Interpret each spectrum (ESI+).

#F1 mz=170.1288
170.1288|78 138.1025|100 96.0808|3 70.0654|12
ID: C8H16N3O+; most likely C8H15N3O as [M+H]+. No structure assigned. Retention 38 s.
Fragment ions: m/z 70.0654 C4H8N+ loss of C4H8N2O; m/z 138.1025 C7H12N3+ loss of CH4O; m/z 170.1288 C8H16N3O+ (precursor)

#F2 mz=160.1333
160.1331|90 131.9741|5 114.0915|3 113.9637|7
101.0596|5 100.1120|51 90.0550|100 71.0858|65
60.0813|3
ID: The ion is C8H18NO2+. Retention 43 s.
Fragment ions: m/z 71.0858 C5H11+ loss of C3H7NO2; m/z 90.0550 C3H8NO2+ loss of C5H10; m/z 100.1120 C6H14N+ loss of C2H4O2; m/z 101.0596 C5H9O2+ loss of C3H9N; m/z 160.1331 C8H18NO2+ (precursor)

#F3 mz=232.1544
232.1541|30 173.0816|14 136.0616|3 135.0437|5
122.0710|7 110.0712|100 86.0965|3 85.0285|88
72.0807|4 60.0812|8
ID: CAR 4:0, C11H21NO4, [M+H]+; acylcarnitine by its class-specific fragments. Retention 52 s.
Fragment ions: m/z 60.0812 C3H10N+ loss of C8H12O4; m/z 72.0807 C4H10N+ loss of C7H12O4; m/z 85.0285 C4H5O2+ loss of C7H17NO2; m/z 173.0816 C8H13O4+ loss of C3H9N; m/z 232.1541 C11H22NO4+ (precursor)

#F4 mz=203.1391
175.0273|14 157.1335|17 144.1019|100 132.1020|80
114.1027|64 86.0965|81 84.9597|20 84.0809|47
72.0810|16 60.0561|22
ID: C9H19N2O3+; most likely C9H18N2O3 as [M+H]+. No structure assigned. Class: Carboxylic acids and derivatives. Retention 38 s.
Structure candidates for C9H18N2O3 [M+H]+, most likely first: Ala-Ile, CCC(C)C(NC(=O)C(C)N)C(=O)O, p=39%; Ala-Leu, CC(C)CC(NC(=O)C(C)N)C(=O)O, p=17%; something else, p=44%
Fragment ions: m/z 72.0810 C4H10N+ loss of C5H9NO3; m/z 84.0809 C5H10N+ loss of C4H9NO3; m/z 86.0965 C5H12N+ loss of C4H7NO3; m/z 132.1020 C6H14NO2+ loss of C3H5NO; m/z 144.1019 C7H14NO2+ loss of C2H5NO; m/z 157.1335 C8H17N2O+ loss of CH2O2

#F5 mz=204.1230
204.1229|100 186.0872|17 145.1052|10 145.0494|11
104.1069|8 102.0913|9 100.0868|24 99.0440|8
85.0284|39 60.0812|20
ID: The ion is C9H18NO4+. Retention 21 s.
Fragment ions: m/z 60.0812 C3H10N+ loss of C6H8O4; m/z 85.0284 C4H5O2+ loss of C5H13NO2; m/z 99.0440 C5H7O2+ loss of C4H11NO2; m/z 102.0913 C5H12NO+ loss of C4H6O3; m/z 104.1069 C5H14NO+ loss of C4H4O3; m/z 145.0494 C6H9O4+ loss of C3H9N; m/z 204.1229 C9H18NO4+ (precursor)

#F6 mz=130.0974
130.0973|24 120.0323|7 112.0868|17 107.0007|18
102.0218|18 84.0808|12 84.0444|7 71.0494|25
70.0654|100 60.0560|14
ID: The ion is C5H12N3O+. Retention 19 s.
Structure candidates, most likely first: 4-guanidinobutanal, N=C(N)NCCCC=O as [M+H]+, p=15%; 1-(diaminomethylidene)pyrrolidin-1-ium-2-ol, NC(N)=[N+]1CCCC1O as [M+H]+, p=4%; something else, p=81%
Fragment ions: m/z 70.0654 C4H8N+ loss of CH4N2O; m/z 71.0494 C4H7O+ loss of CH5N3; m/z 84.0444 C4H6NO+ loss of CH6N2; m/z 112.0868 C5H10N3+ loss of H2O; m/z 130.0973 C5H12N3O+ (precursor)

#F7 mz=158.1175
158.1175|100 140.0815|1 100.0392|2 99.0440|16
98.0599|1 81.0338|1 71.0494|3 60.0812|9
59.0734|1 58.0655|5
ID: The ion is C8H16NO2+. Retention 18 s.
Fragment ions: m/z 58.0655 C3H8N+ loss of C5H8O2; m/z 60.0812 C3H10N+ loss of C5H6O2; m/z 71.0494 C4H7O+ loss of C4H9NO; m/z 81.0338 C5H5O+ loss of C3H11NO; m/z 98.0599 C5H8NO+ loss of C3H8O; m/z 99.0440 C5H7O2+ loss of C3H9N; m/z 100.0392 C4H6NO2+ loss of C4H10; m/z 158.1175 C8H16NO2+ (precursor)

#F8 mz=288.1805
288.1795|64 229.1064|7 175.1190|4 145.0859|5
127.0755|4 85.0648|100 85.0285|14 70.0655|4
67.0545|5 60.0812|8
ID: The ion is C14H26NO5+. Retention 74 s.
Fragment ions: m/z 60.0812 C3H10N+; m/z 67.0545 C5H7+; m/z 85.0285 C4H5O2+; m/z 85.0648 C5H9O+; m/z 145.0859 C7H13O3+ loss of C7H13NO2; m/z 229.1064 C11H17O5+ loss of C3H9N; m/z 288.1795 C14H26NO5+ (precursor)

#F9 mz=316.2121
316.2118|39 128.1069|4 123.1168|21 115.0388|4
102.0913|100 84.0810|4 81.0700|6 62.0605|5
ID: C16H30NO5+; most likely C16H29NO5 as [M+H]+. No structure assigned. Class: Fatty Acyls. Retention 128 s.
Structure candidates for C16H29NO5 [M+H]+, most likely first: COC(=O)CCC(=O)OCCN1C(C)(C)CC(O)CC1(C)C, p=11%; CC1(C)CC(OC(=O)CCCC(=O)O)CC(C)(C)N1CCO (in silico), p=3%; COC(=O)CCC(=O)OC1CC(C)(C)N(CCO)C(C)(C)C1 (in silico), p=3%; something else, p=83%
Fragment ions: m/z 62.0605 C2H8NO+; m/z 81.0700 C6H9+; m/z 102.0913 C5H12NO+; m/z 115.0388 C5H7O3+; m/z 316.2118 C16H30NO5+ (precursor)

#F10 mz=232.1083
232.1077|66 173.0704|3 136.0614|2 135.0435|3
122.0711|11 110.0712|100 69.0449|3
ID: C12H14N3O2+; most likely C12H13N3O2 as [M+H]+. No structure assigned. Class: Benzodioxoles. Retention 95 s.
Structure candidates for C12H13N3O2 [M+H]+, most likely first: Preclathridine A, Cn1cc(Cc2ccc3c(c2)OCO3)nc1N, p=21%; 4-(1,3-benzodioxol-5-ylmethyl)-5-methyl-1H-imidazol-2-amine, Cc1[nH]c(N)nc1Cc1ccc2c(c1)OCO2, p=21%; something else, p=58%
Fragment ions: m/z 110.0712 C5H8N3+ loss of C7H6O2; m/z 122.0711 C6H8N3+ loss of C6H6O2; m/z 232.1077 C12H14N3O2+ (precursor)

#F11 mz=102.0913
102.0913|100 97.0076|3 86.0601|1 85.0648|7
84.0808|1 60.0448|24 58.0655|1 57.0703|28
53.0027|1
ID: The ion is C5H12NO+. Retention 46 s.
Fragment ions: m/z 57.0703 C4H9+ loss of CH3NO; m/z 60.0448 C2H6NO+ loss of C3H6; m/z 85.0648 C5H9O+ loss of NH3; m/z 102.0913 C5H12NO+ (precursor)

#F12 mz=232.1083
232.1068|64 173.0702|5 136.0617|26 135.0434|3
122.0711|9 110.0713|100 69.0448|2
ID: C12H14N3O2+; most likely C12H13N3O2 as [M+H]+. No structure assigned. Retention 117 s.
Structure candidates for C12H13N3O2 [M+H]+, most likely first: Preclathridine A, Cn1cc(Cc2ccc3c(c2)OCO3)nc1N, p=21%; 4-(1,3-benzodioxol-5-ylmethyl)-5-methyl-1H-imidazol-2-amine, Cc1[nH]c(N)nc1Cc1ccc2c(c1)OCO2, p=21%; something else, p=58%
Fragment ions: m/z 110.0713 C5H8N3+ loss of C7H6O2; m/z 122.0711 C6H8N3+ loss of C6H6O2; m/z 173.0702 C10H9N2O+ loss of C2H5NO; m/z 232.1068 C12H14N3O2+ (precursor)

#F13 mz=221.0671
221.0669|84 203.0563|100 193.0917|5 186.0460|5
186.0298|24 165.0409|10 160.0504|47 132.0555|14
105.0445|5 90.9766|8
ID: 6-propionylpteridine-2,4(1H,3H)-dione, C9H8N4O3, [M+H]+, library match (level 2). SMILES CCC(=O)c1cnc2[nH]c(=O)[nH]c(=O)c2n1. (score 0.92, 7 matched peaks). Retention 109 s.
Fragment ions: m/z 105.0445 C6H5N2+ loss of C3H4N2O3; m/z 132.0555 C7H6N3+ loss of C2H3NO3; m/z 160.0504 C8H6N3O+ loss of CH3NO2; m/z 165.0409 C6H5N4O2+ loss of C3H4O; m/z 203.0563 C9H7N4O2+ loss of H2O; m/z 221.0669 C9H9N4O3+ (precursor)

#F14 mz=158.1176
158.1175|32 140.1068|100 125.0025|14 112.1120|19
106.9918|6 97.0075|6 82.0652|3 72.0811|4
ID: C8H16NO2+; most likely C8H15NO2 as [M+H]+. No structure assigned. Retention 56 s.
Structure candidates for C8H15NO2 [M+H]+, most likely first: 1-[(2S)-2-hydroxypropyl]piperidin-2-one, CC(O)CN1CCCCC1=O, p=25%; something else, p=75%
Fragment ions: m/z 112.1120 C7H14N+ loss of CH2O2; m/z 140.1068 C8H14NO+ loss of H2O; m/z 158.1175 C8H16NO2+ (precursor)

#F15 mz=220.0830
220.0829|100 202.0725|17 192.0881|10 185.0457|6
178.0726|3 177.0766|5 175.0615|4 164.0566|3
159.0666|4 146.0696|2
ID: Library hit: CCC(=O)c1cnc2[nH]c(N)nc(=O)c2n1; C9H9N5O2; [M+H]+. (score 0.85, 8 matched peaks). Retention 108 s.
Fragment ions: m/z 159.0666 C8H7N4+ loss of CH3NO2; m/z 164.0566 C6H6N5O+ loss of C3H4O; m/z 175.0615 C8H7N4O+ loss of CH3NO; m/z 177.0766 C8H9N4O+ loss of HNCO; m/z 178.0726 C7H8N5O+ loss of C2H2O; m/z 185.0457 C9H5N4O+ loss of H2O + NH3; m/z 192.0881 C8H10N5O+ loss of CO; m/z 202.0725 C9H8N5O+ loss of H2O; m/z 220.0829 C9H10N5O2+ (precursor)

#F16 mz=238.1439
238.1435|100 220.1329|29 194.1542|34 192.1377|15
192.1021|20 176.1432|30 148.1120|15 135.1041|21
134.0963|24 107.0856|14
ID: C13H20NO3+; most likely C13H19NO3 as [M+H]+. No structure assigned. Retention 58 s.
Fragment ions: m/z 107.0856 C8H11+ loss of C5H9NO3; m/z 134.0963 C9H12N+ loss of C4H8O3; m/z 135.1041 C9H13N+•; m/z 148.1120 C10H14N+ loss of C3H6O3; m/z 176.1432 C12H18N+ loss of CH2O3; m/z 192.1021 C11H14NO2+ loss of C2H6O; m/z 192.1377 C12H18NO+ loss of CH2O2; m/z 194.1542 C12H20NO+ loss of CO2; m/z 220.1329 C13H18NO2+ loss of H2O; m/z 238.1435 C13H20NO3+ (precursor)

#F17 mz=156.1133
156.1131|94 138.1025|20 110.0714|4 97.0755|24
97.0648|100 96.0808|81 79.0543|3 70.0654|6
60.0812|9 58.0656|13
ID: The ion is C7H14N3O+. Retention 29 s.
Fragment ions: m/z 58.0656 C3H8N+ loss of C4H6N2O; m/z 60.0812 C3H10N+ loss of C4H4N2O; m/z 70.0654 C4H8N+ loss of C3H6N2O; m/z 96.0808 C6H10N+ loss of CH4N2O; m/z 97.0648 C6H9O+ loss of CH5N3; m/z 97.0755 C5H9N2+ loss of C2H5NO; m/z 138.1025 C7H12N3+ loss of H2O; m/z 156.1131 C7H14N3O+ (precursor)

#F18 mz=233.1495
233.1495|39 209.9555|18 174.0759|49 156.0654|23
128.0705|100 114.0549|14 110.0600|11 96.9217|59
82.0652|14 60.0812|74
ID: The ion is C10H21N2O4+. Class: Carboxylic acids and derivatives. Retention 16 s.
Fragment ions: m/z 60.0812 C3H10N+ loss of C7H11NO4; m/z 82.0652 C5H8N+ loss of C5H13NO4; m/z 110.0600 C6H8NO+ loss of C4H13NO3; m/z 114.0549 C5H8NO2+ loss of C5H13NO2; m/z 128.0705 C6H10NO2+ loss of C4H11NO2; m/z 156.0654 C7H10NO3+ loss of C3H11NO; m/z 174.0759 C7H12NO4+ loss of C3H9N; m/z 233.1495 C10H21N2O4+ (precursor)

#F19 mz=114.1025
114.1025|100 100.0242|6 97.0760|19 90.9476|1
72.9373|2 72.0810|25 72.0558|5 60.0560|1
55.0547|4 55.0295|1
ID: The ion is C5H12N3+. Retention 18 s.
Fragment ions: m/z 55.0295 C2H3N2+ loss of C3H9N; m/z 55.0547 C4H7+ loss of CH5N3; m/z 72.0810 C4H10N+ loss of CH2N2; m/z 97.0760 C5H9N2+ loss of NH3; m/z 114.1025 C5H12N3+ (precursor)

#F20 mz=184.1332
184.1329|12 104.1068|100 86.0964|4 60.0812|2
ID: The ion is C10H18NO2+. Retention 22 s.
Fragment ions: m/z 86.0964 C5H12N+ loss of C5H6O2; m/z 104.1068 C5H14NO+ loss of C5H4O; m/z 184.1329 C10H18NO2+ (precursor)

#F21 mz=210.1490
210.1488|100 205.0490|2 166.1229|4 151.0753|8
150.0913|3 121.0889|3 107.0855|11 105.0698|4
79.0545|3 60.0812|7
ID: The ion is C12H20NO2+. Retention 29 s.
Fragment ions: m/z 60.0812 C3H10N+ loss of C9H10O2; m/z 79.0545 C6H7+ loss of C6H13NO2; m/z 105.0698 C8H9+ loss of C4H11NO2; m/z 107.0855 C8H11+ loss of C4H9NO2; m/z 150.0913 C9H12NO+ loss of C3H8O; m/z 151.0753 C9H11O2+ loss of C3H9N; m/z 166.1229 C10H16NO+ loss of C2H4O; m/z 210.1488 C12H20NO2+ (precursor)

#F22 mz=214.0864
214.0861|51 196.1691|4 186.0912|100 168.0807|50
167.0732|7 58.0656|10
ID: C13H12NO2+; most likely C13H11NO2 as [M+H]+. No structure assigned. Class: Pyridines and derivatives. Retention 122 s.
Fragment ions: m/z 168.0807 C12H10N+ loss of CH2O2; m/z 186.0912 C12H12NO+ loss of CO; m/z 214.0861 C13H12NO2+ (precursor)

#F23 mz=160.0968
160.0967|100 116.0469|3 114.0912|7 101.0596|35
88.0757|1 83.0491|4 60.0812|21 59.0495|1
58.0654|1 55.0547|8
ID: [M+H]+, C7H13NO3, CC(=O)NCCCCC(=O)O, C2:0 N-Acyl 5-aminovaleric acid [level 2]. (Fatty Acyls). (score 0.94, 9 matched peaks). Retention 16 s.
Fragment ions: m/z 55.0547 C4H7+ loss of C3H7NO3; m/z 58.0654 C3H8N+ loss of C4H6O3; m/z 59.0495 C3H7O+ loss of C4H7NO2; m/z 60.0812 C3H10N+ loss of C4H4O3; m/z 83.0491 C5H7O+ loss of C2H7NO2; m/z 88.0757 C4H10NO+ loss of C3H4O2; m/z 101.0596 C5H9O2+ loss of C2H5NO; m/z 114.0912 C6H12NO+ loss of CH2O2; m/z 160.0967 C7H14NO3+ (precursor)

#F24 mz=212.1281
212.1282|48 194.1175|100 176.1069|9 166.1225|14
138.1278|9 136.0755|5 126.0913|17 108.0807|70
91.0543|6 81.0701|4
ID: The ion is C11H18NO3+. Retention 27 s.
Fragment ions: m/z 81.0701 C6H9+ loss of C5H9NO3; m/z 91.0543 C7H7+ loss of C4H11NO3; m/z 108.0807 C7H10N+ loss of C4H8O3; m/z 126.0913 C7H12NO+ loss of C4H6O2; m/z 136.0755 C8H10NO+ loss of C3H8O2; m/z 138.1278 C9H16N+ loss of C2H2O3; m/z 166.1225 C10H16NO+ loss of CH2O2; m/z 176.1069 C11H14NO+ loss of 2 H2O; m/z 194.1175 C11H16NO2+ loss of H2O; m/z 212.1282 C11H18NO3+ (precursor)

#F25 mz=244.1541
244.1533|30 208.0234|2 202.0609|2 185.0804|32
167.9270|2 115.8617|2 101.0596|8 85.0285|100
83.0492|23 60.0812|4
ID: C12H22NO4, seen as [M]+: CAR 5:1. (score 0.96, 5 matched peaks). Retention 83 s.
Fragment ions: m/z 60.0812 C3H10N+ loss of C9H12O4; m/z 83.0492 C5H7O+ loss of C7H15NO3; m/z 85.0285 C4H5O2+ loss of C8H17NO2; m/z 101.0596 C5H9O2+ loss of C7H13NO2; m/z 185.0804 C9H13O4+ loss of C3H9N; m/z 244.1533 C12H22NO4+ (precursor)

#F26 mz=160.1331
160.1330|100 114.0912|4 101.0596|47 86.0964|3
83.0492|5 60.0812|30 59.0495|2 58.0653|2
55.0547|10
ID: The ion is C8H18NO2+. Retention 20 s.
Fragment ions: m/z 55.0547 C4H7+ loss of C4H11NO2; m/z 59.0495 C3H7O+ loss of C5H11NO; m/z 60.0812 C3H10N+ loss of C5H8O2; m/z 83.0492 C5H7O+ loss of C3H11NO; m/z 86.0964 C5H12N+ loss of C3H6O2; m/z 101.0596 C5H9O2+ loss of C3H9N; m/z 114.0912 C6H12NO+ loss of C2H6O; m/z 160.1330 C8H18NO2+ (precursor)

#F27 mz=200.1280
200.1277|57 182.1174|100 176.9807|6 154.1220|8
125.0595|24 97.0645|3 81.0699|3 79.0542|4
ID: The ion is C10H18NO3+. Retention 72 s.
Fragment ions: m/z 125.0595 C7H9O2+ loss of C3H9NO; m/z 154.1220 C9H16NO+ loss of CH2O2; m/z 182.1174 C10H16NO2+ loss of H2O; m/z 200.1277 C10H18NO3+ (precursor)

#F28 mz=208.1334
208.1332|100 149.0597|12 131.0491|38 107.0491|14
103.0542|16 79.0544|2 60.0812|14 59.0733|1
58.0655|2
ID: The ion is C12H18NO2+. Retention 36 s.
Fragment ions: m/z 58.0655 C3H8N+ loss of C9H10O2; m/z 60.0812 C3H10N+ loss of C9H8O2; m/z 79.0544 C6H7+ loss of C6H11NO2; m/z 103.0542 C8H7+ loss of C4H11NO2; m/z 107.0491 C7H7O+ loss of C5H11NO; m/z 131.0491 C9H7O+ loss of C3H11NO; m/z 149.0597 C9H9O2+ loss of C3H9N; m/z 208.1332 C12H18NO2+ (precursor)

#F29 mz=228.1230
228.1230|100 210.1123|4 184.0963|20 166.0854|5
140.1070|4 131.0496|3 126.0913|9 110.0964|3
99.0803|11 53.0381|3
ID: The ion is C11H18NO4+. Retention 112 s.
Fragment ions: m/z 53.0381 C4H5+ loss of C7H13NO4; m/z 99.0803 C6H11O+ loss of C5H7NO3; m/z 110.0964 C7H12N+ loss of C4H6O4; m/z 126.0913 C7H12NO+ loss of C4H6O3; m/z 131.0496 C9H7O+ loss of C2H11NO3; m/z 140.1070 C8H14NO+ loss of C3H4O3; m/z 166.0854 C9H12NO2+ loss of C2H6O2; m/z 184.0963 C9H14NO3+ loss of C2H4O; m/z 210.1123 C11H16NO3+ loss of H2O; m/z 228.1230 C11H18NO4+ (precursor)

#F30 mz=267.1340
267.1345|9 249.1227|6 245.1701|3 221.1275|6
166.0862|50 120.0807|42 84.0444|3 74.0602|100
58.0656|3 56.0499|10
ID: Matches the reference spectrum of H-Thr-Phe-OH. Formula C13H18N2O4, ion [M+H]+, structure O=C(NC(Cc1ccccc1)C(=O)O)C(N)C(C)O. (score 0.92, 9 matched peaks). Retention 60 s.
Fragment ions: m/z 56.0499 C3H6N+; m/z 58.0656 C3H8N+; m/z 74.0602 C3H8NO+ loss of C10H11NO3; m/z 84.0444 C4H6NO+ loss of C9H13NO3; m/z 120.0807 C8H10N+ phenylalanine immonium; m/z 166.0862 C9H12NO2+ loss of C4H7NO2; m/z 221.1275 C12H17N2O2+ loss of CH2O2; m/z 249.1227 C13H17N2O3+ loss of H2O; m/z 267.1345 C13H19N2O4+ (precursor)

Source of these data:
Source given for the study: environmental samples
Acquired on: Q Exactive
Preparation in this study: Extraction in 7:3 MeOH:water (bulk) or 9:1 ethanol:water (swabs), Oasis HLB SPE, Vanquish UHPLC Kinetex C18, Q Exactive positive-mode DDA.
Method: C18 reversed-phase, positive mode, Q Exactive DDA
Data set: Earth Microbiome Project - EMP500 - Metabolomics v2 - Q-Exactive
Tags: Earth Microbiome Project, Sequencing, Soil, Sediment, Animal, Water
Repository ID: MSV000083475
